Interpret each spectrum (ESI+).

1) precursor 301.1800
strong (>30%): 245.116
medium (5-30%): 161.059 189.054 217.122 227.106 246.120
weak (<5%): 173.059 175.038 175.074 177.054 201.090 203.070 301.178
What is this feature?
C19H24O3, [M+H]+, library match (level 2). SMILES CCCC=CC=Cc1c(O)cc(C=CC(C)C)c(O)c1C=O. Retention 11.1 min.
Annotated peaks: 161.059 C10H9O2+ | 173.059 C11H9O2+ | 175.038 C10H7O3+ | 175.074 C11H11O2+ | 189.054 C11H9O3+ | 203.070 C12H11O3+ (C7H14 lost) | 217.122 C14H17O2+ (C5H8O lost) | 227.106 C15H15O2+ (C4H10O lost) | 245.116 C15H17O3+ (C4H8 lost) | 301.178 C19H25O3+ precursor

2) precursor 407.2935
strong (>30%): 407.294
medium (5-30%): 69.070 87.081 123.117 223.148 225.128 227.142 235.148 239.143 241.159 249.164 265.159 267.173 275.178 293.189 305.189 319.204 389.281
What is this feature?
Composition C28H39O2+; not identified further. Likely class: Steroids and steroid derivatives. Retention 10.9 min.
Annotated peaks: 69.070 C5H9+ | 87.081 C5H11O+ | 123.117 C9H15+ | 223.148 C17H19+ | 225.128 C16H17O+ | 227.142 C16H19O+ | 235.148 C18H19+ | 239.143 C17H19O+ | 241.159 C17H21O+ | 249.164 C19H21+ | 265.159 C19H21O+ | 267.173 C19H23O+ | 275.178 C21H23+ | 293.189 C21H25O+ | 305.189 C22H25O+ | 319.204 C23H27O+ (C5H12O lost) | 389.281 C28H37O+ (H2O lost) | 407.294 C28H39O2+ precursor

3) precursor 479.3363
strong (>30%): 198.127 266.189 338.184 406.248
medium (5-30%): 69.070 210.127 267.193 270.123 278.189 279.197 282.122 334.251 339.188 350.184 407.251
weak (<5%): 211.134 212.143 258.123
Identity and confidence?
Likely formula C29H39N3O2 ([M+NH4]+, ion C29H43N4O2+). Retention 9.8 min.
Annotated peaks: 69.070 C5H9+ | 198.127 C14H16N+ | 210.127 C15H16N+ | 258.123 C14H16N3O2+ | 266.189 C19H24N+ | 270.123 C15H16N3O2+ | 278.189 C20H24N+ | 279.197 C20H25N+• | 282.122 C16H16N3O2+ | 334.251 C24H32N+ | 338.184 C20H24N3O2+ | 350.184 C21H24N3O2+ | 406.248 C25H32N3O2+ (C4H11N lost)
Ranked candidates for C29H39N3O2 [M+NH4]+: echinulin, C=CC(C)(C)c1[nH]c2c(CC=C(C)C)cc(CC=C(C)C)cc2c1CC1N=C(O)C(C)N=C1O (16%) | something else (84%)

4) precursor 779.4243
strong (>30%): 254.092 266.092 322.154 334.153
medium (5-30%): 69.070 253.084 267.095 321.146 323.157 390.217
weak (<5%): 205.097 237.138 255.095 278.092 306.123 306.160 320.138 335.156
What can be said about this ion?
Composition C48H55N6O4+; not identified further. Likely class: Indoles and derivatives. Retention 9.8 min.
Annotated peaks: 69.070 C5H9+ | 205.097 C11H13N2O2+ | 254.092 C14H12N3O2+ | 266.092 C15H12N3O2+ | 321.146 C17H17N6O+ | 390.217 C24H28N3O2+
Ranked candidates for C24H27N3O2 [2M+H]+: C=CC(C)(C)c1[nH]c2cc(CC=C(C)C)ccc2c1C=c1nc(O)c(=C)nc1O (21%) | C=CC(C)(C)c1[nH]c2ccc(CC=C(C)C)cc2c1C=c1nc(O)c(=C)[nH]c1=O (7%) | C=CC(C)(C)c1[nH]c2c(CC=C(C)C)cccc2c1C=c1nc(O)c(=C)[nH]c1=O (6%) | something else (66%)

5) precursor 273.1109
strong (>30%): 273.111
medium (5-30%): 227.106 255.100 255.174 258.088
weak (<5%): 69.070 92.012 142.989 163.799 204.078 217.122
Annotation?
Composition C16H17O4+; not identified further. Retention 10.0 min.
Annotated peaks: 69.070 C5H9+ | 204.078 C12H12O3+• | 217.122 C14H17O2+ (C2O2 lost) | 227.106 C15H15O2+ (CH2O2 lost) | 255.100 C16H15O3+ (H2O lost) | 258.088 C15H14O4+• | 273.111 C16H17O4+ precursor
Ranked candidates for C16H16O4 [M+H]+: 2-hydroxy-1,2-bis(4-methoxyphenyl)ethanone, COc1ccc(C(=O)C(O)c2ccc(OC)cc2)cc1 (14%) | Trypethelone, Cc1cc(O)cc2c1C1=C(C(=O)C2=O)C(C)(C)C(C)O1 (9%) | COc1ccc2c(c1)C(=O)C1=C(CCC(C)C1O)C2=O (9%) | COc1ccc2c(c1)C(=O)C1=C(C2=O)C(C)(C)C(C)O1 (4%) | something else (64%)

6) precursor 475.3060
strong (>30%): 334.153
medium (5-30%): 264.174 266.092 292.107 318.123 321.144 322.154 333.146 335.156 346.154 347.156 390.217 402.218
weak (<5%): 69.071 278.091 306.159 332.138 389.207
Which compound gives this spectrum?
Likely formula C29H35N3O2 ([M+NH4]+, ion C29H39N4O2+). Likely class: Indoles and derivatives. Retention 10.2 min.
Annotated peaks: 69.071 C5H9+ | 264.174 C19H22N+ | 266.092 C15H12N3O2+ | 292.107 C17H14N3O2+ | 306.159 C19H20N3O+ | 318.123 C19H16N3O2+ | 322.154 C19H20N3O2+ | 332.138 C20H18N3O2+ | 333.146 C20H19N3O2+• | 334.153 C20H20N3O2+ | 346.154 C21H20N3O2+ | 390.217 C24H28N3O2+ (C5H11N lost) | 402.218 C25H28N3O2+ (C4H11N lost)

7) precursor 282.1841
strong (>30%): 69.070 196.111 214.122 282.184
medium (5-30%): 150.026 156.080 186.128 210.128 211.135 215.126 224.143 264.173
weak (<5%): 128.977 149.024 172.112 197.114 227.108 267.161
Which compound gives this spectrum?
Composition C19H24NO+; not identified further. Retention 9.9 min.
Annotated peaks: 69.070 C5H9+ | 156.080 C11H10N+ | 186.128 C13H16N+ (C6H8O lost) | 196.111 C14H14N+ (C5H10O lost) | 210.128 C15H16N+ (C4H8O lost) | 214.122 C14H16NO+ (C5H8 lost) | 224.143 C16H18N+ (C3H6O lost) | 264.173 C19H22N+ (H2O lost) | 282.184 C19H24NO+ precursor

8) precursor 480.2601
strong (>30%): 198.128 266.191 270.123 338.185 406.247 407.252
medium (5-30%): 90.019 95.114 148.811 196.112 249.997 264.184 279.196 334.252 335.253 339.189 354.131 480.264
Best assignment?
Likely formula C29H35N3O2 ([M+Na]+, ion C29H35N3NaO2+). Likely class: Indoles and derivatives. Another ion of the same compound would help confirm this. Retention 10.2 min.
Annotated peaks: 196.112 C14H14N+ | 198.128 C14H16N+ | 266.191 C19H24N+ | 270.123 C15H16N3O2+ | 480.264 C29H35N3NaO2+ precursor

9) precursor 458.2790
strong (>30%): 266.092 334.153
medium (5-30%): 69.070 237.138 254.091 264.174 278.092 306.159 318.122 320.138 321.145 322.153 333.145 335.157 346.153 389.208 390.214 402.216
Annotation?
Likely formula C29H35N3O2 ([M+H]+, ion C29H36N3O2+). Likely class: Indoles and derivatives. Retention 10.2 min.
Annotated peaks: 69.070 C5H9+ | 237.138 C16H17N2+ | 254.091 C14H12N3O2+ | 264.174 C19H22N+ | 266.092 C15H12N3O2+ | 278.092 C16H12N3O2+ | 306.159 C19H20N3O+ | 318.122 C19H16N3O2+ | 320.138 C19H18N3O2+ | 321.145 C19H19N3O2+• | 322.153 C19H20N3O2+ | 333.145 C20H19N3O2+• | 334.153 C20H20N3O2+ | 346.153 C21H20N3O2+ | 389.208 C24H27N3O2+• | 402.216 C25H28N3O2+ (C4H8 lost)
Ranked candidates for C29H35N3O2 [M+H]+: C=CC(C)(C)c1[nH]c2c(CC=C(C)C)cc(CC=C(C)C)cc2c1C=c1nc(O)c(=C)[nH]c1=O (9%) | C=CC(C)(C)c1[nH]c2ccc(CC=C(C)C)c(CC=C(C)C)c2c1C=c1nc(O)c(=C)[nH]c1=O (3%) | something else (88%)

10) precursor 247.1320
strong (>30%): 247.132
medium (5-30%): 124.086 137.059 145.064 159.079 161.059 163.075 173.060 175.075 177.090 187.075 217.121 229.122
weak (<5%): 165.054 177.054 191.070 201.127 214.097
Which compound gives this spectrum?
Composition C15H19O3+; not identified further. Retention 11.0 min.
Annotated peaks: 137.059 C8H9O2+ | 145.064 C10H9O+ | 161.059 C10H9O2+ (C5H10O lost) | 163.075 C10H11O2+ (C5H8O lost) | 165.054 C9H9O3+ (C6H10 lost) | 173.060 C11H9O2+ (C4H10O lost) | 175.075 C11H11O2+ (C4H8O lost) | 177.054 C10H9O3+ (C5H10 lost) | 177.090 C11H13O2+ (C4H6O lost) | 187.075 C12H11O2+ (C3H8O lost) | 191.070 C11H11O3+ (C4H8 lost) | 201.127 C14H17O+ (CH2O2 lost) | 217.121 C14H17O2+ (CH2O lost) | 229.122 C15H17O2+ (H2O lost) | 247.132 C15H19O3+ precursor

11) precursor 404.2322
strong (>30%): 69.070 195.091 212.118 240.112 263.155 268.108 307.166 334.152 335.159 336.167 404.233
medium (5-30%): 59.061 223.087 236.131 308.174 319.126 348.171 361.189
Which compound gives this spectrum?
Likely formula C25H29N3O2 ([M+H]+, ion C25H30N3O2+). Retention 10.2 min.
Annotated peaks: 59.061 C2H7N2+ | 69.070 C5H9+ | 195.091 C13H11N2+ | 212.118 C13H14N3+ | 223.087 C14H11N2O+ | 236.131 C16H16N2+• | 240.112 C14H14N3O+ | 263.155 C18H19N2+ | 268.108 C15H14N3O2+ | 307.166 C19H21N3O+• | 308.174 C19H22N3O+ (C6H8O lost) | 348.171 C21H22N3O2+ (C4H8 lost) | 361.189 C23H25N2O2+ (C2H5N lost) | 404.233 C25H30N3O2+ precursor

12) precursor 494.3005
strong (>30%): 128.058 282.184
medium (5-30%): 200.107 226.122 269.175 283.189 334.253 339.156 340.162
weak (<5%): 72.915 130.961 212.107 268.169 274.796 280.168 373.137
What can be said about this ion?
Likely formula C29H39N3O4 ([M+H]+, ion C29H40N3O4+). Retention 10.0 min.
Annotated peaks: 200.107 C13H14NO+ | 212.107 C14H14NO+ | 226.122 C15H16NO+ | 268.169 C18H22NO+ | 269.175 C15H25O4+ | 280.168 C19H22NO+ | 282.184 C19H24NO+ | 334.253 C24H32N+ | 339.156 C19H21N3O3+•
Ranked candidates for C29H39N3O4 [M+H]+: C=CC(C)(C)C(=O)Nc1c(CC=C(C)C)cc(CC=C(C)C)cc1C(=O)CC1NC(=O)C(C)NC1=O (16%) | something else (84%)

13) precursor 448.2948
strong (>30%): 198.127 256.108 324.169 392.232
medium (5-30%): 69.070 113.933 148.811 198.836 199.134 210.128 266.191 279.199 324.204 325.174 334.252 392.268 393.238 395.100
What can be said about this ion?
Likely formula C28H37N3O2 ([M+H]+, ion C28H38N3O2+). Retention 9.6 min.
Annotated peaks: 69.070 C5H9+ | 198.127 C14H16N+ | 210.128 C15H16N+ | 256.108 C14H14N3O2+ | 266.191 C19H24N+ | 279.199 C20H25N+• | 324.169 C19H22N3O2+ | 334.252 C24H32N+ | 392.232 C24H30N3O2+ (C4H8 lost) | 392.268 C25H34N3O+ (C3H4O lost)

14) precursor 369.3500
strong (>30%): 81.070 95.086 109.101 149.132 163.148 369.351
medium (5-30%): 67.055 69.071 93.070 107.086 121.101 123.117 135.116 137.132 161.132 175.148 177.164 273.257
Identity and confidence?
Composition C27H45+; not identified further. Likely class: Steroids and steroid derivatives. Retention 9.5 min.
Annotated peaks: 67.055 C5H7+ | 69.071 C5H9+ | 81.070 C6H9+ | 93.070 C7H9+ | 95.086 C7H11+ | 107.086 C8H11+ | 109.101 C8H13+ | 121.101 C9H13+ | 123.117 C9H15+ | 135.116 C10H15+ | 137.132 C10H17+ | 149.132 C11H17+ | 161.132 C12H17+ | 163.148 C12H19+ | 175.148 C13H19+ | 177.164 C13H21+ | 273.257 C20H33+ (C7H12 lost) | 369.351 C27H45+ precursor

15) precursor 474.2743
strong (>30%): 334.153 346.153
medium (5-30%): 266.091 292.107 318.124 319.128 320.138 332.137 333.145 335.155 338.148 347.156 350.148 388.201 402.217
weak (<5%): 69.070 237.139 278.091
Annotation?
Likely formula C29H35N3O3 ([M+H]+, ion C29H36N3O3+). Retention 9.4 min.
Annotated peaks: 266.091 C15H12N3O2+ | 292.107 C17H14N3O2+ | 318.124 C19H16N3O2+ | 320.138 C19H18N3O2+ | 332.137 C20H18N3O2+ | 333.145 C20H19N3O2+• | 334.153 C20H20N3O2+ | 338.148 C19H20N3O3+ | 346.153 C21H20N3O2+ | 350.148 C20H20N3O3+ | 388.201 C24H26N3O2+ (C5H10O lost) | 402.217 C25H28N3O2+ (C4H8O lost)

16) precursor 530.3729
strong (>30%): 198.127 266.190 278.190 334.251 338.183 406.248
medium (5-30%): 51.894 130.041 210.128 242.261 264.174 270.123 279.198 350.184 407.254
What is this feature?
Likely formula C34H47N3O2 ([M+H]+, ion C34H48N3O2+). Likely class: Prenol lipids. Retention 10.7 min.
Annotated peaks: 130.041 C7H4N3+ | 198.127 C14H16N+ | 210.128 C15H16N+ | 264.174 C19H22N+ | 266.190 C19H24N+ | 270.123 C15H16N3O2+ | 278.190 C20H24N+ | 334.251 C24H32N+ | 350.184 C21H24N3O2+ | 406.248 C25H32N3O2+

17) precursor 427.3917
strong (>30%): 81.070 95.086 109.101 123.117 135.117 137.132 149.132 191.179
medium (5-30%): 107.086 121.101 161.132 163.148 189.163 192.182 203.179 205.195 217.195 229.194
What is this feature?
Likely formula C30H50O ([M+H]+, ion C30H51O+). Likely class: Prenol lipids. Retention 9.6 min.
Annotated peaks: 81.070 C6H9+ | 95.086 C7H11+ | 107.086 C8H11+ | 109.101 C8H13+ | 121.101 C9H13+ | 123.117 C9H15+ | 135.117 C10H15+ | 137.132 C10H17+ | 149.132 C11H17+ | 161.132 C12H17+ | 163.148 C12H19+ | 189.163 C14H21+ | 191.179 C14H23+ | 203.179 C15H23+ | 205.195 C15H25+ | 217.195 C16H25+ | 229.194 C17H25+
Ranked candidates for C30H50O [M+H]+: Friedelin, CC1C(=O)CCC2C1(C)CCC1C2(C)CCC2(C)C3CC(C)(C)CCC3(C)CCC12C (48%) | Germanicol, CC1(C)C=C2C3CCC4C5(C)CCC(O)C(C)(C)C5CCC4(C)C3(C)CCC2(C)CC1 (8%) | CC1C(=O)CCC2C1(C)CCC1(C)C3(C)CCC4(C)CCC(C)(C)CC4C3CCC21C (5%) | CC1CC(C)(C)CC2C1CCC1(C)C3CCC4(C)C(C)C(=O)CCC4C3(C)CCC21C (3%) | something else (36%)

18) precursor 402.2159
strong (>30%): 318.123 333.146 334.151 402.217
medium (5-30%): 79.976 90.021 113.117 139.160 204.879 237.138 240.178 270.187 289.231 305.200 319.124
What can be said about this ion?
Likely formula C25H27N3O2 ([M+H]+, ion C25H28N3O2+). Retention 9.7 min.
Annotated peaks: 237.138 C16H17N2+ | 305.200 C21H25N2+ (C4H3NO2 lost) | 318.123 C19H16N3O2+ (C6H12 lost) | 333.146 C20H19N3O2+• | 402.217 C25H28N3O2+ precursor

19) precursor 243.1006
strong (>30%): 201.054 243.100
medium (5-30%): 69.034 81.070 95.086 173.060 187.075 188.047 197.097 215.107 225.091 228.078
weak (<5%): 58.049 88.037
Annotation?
Composition C15H15O3+; not identified further. Retention 9.4 min.
Annotated peaks: 69.034 C4H5O+ | 81.070 C6H9+ | 95.086 C7H11+ | 173.060 C11H9O2+ (C4H6O lost) | 187.075 C12H11O2+ (C3H4O lost) | 188.047 C11H8O3+• | 201.054 C12H9O3+ (C3H6 lost) | 215.107 C14H15O2+ (CO lost) | 225.091 C15H13O2+ (H2O lost) | 243.100 C15H15O3+ precursor

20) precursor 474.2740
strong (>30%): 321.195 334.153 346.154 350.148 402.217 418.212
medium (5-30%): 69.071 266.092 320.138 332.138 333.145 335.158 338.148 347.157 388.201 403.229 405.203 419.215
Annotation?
Likely formula C29H35N3O3 ([M+H]+, ion C29H36N3O3+). Retention 10.0 min.
Annotated peaks: 69.071 C5H9+ | 266.092 C15H12N3O2+ | 320.138 C19H18N3O2+ | 321.195 C21H25N2O+ | 332.138 C20H18N3O2+ | 333.145 C20H19N3O2+• | 334.153 C20H20N3O2+ | 338.148 C19H20N3O3+ | 346.154 C21H20N3O2+ | 350.148 C20H20N3O3+ | 388.201 C24H26N3O2+ (C5H10O lost) | 402.217 C25H28N3O2+ (C4H8O lost) | 403.229 C27H31O3+ (C2H5N3 lost) | 405.203 C24H27N3O3+• | 418.212 C25H28N3O3+ (C4H8 lost)

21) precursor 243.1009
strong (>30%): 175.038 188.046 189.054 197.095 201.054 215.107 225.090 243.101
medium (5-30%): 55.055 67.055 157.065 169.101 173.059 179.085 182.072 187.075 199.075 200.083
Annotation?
Composition C15H15O3+; not identified further. Retention 10.8 min.
Annotated peaks: 55.055 C4H7+ | 67.055 C5H7+ | 157.065 C11H9O+ (C4H6O2 lost) | 169.101 C13H13+ (C2H2O3 lost) | 173.059 C11H9O2+ (C4H6O lost) | 175.038 C10H7O3+ (C5H8 lost) | 179.085 C14H11+ (CH2O2 + H2O lost) | 182.072 C13H10O+• | 187.075 C12H11O2+ (C3H4O lost) | 188.046 C11H8O3+• | 189.054 C11H9O3+ (C4H6 lost) | 197.095 C14H13O+ (CH2O2 lost) | 199.075 C13H11O2+ (C2H4O lost) | 201.054 C12H9O3+ (C3H6 lost) | 215.107 C14H15O2+ (CO lost) | 225.090 C15H13O2+ (H2O lost) | 243.101 C15H15O3+ precursor

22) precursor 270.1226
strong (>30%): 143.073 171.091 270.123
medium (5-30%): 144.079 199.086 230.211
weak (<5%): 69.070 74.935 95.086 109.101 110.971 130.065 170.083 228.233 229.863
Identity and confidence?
Composition C15H16N3O2+; not identified further. Retention 9.7 min.
Annotated peaks: 95.086 C7H11+ | 130.065 C9H8N+ | 143.073 C10H9N+• | 171.091 C11H11N2+ (C4H5NO2 lost) | 199.086 C12H11N2O+ (C3H5NO lost) | 270.123 C15H16N3O2+ precursor

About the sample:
Organisms in the study include: Bacteria, Fungi
Instrument: Q Exactive Plus
Study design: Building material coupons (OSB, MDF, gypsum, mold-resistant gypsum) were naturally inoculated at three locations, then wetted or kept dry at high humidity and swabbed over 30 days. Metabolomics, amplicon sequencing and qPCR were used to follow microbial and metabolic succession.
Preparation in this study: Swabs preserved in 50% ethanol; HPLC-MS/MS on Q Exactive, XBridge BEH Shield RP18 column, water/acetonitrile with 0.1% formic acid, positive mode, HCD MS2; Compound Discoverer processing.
Material: building material coupon swab
Setting: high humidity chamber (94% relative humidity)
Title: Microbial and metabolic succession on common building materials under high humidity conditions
